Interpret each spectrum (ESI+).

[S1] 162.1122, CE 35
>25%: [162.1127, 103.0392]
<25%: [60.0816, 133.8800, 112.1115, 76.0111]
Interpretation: The ion is C7H16NO3+. Confidence 1.00. tR 18.0 min.
Assigned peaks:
60.0816: C3H10N+
103.0392: C4H7O3+ loss of C3H9N
162.1127: C7H16NO3+ (precursor)

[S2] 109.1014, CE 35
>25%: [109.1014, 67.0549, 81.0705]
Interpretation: The ion is C8H13+. Confidence 1.00. tR 18.0 min.
Assigned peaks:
67.0549: C5H7+ loss of C3H6
81.0705: C6H9+ loss of C2H4
109.1014: C8H13+ (precursor)

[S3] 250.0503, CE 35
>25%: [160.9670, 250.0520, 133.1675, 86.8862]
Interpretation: The ion is C7H17KNO4S+. Another ion of the same compound would help confirm this. Confidence 0.97. tR 18.1 min.
Assigned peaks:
160.9670: C3H6KO3S+ loss of C4H11NO
250.0520: C7H17KNO4S+ (precursor)

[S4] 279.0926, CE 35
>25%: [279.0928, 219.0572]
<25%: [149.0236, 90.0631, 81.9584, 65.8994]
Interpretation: Unassigned. tR 18.1 min.

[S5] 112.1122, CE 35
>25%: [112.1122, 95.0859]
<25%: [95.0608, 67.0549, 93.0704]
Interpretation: The ion is C7H14N+. Confidence 1.00. tR 18.2 min.
Assigned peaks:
67.0549: C5H7+ loss of C2H7N
95.0859: C7H11+ loss of NH3
112.1122: C7H14N+ (precursor)

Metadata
Organism or sample type: Mus musculus
Mass spectrometer: Thermo Q Exactive Orbitrap
Preparation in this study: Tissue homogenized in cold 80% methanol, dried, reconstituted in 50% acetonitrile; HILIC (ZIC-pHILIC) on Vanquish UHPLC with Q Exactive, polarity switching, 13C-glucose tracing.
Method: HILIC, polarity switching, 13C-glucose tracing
Genotype: wild type
Material: placenta
This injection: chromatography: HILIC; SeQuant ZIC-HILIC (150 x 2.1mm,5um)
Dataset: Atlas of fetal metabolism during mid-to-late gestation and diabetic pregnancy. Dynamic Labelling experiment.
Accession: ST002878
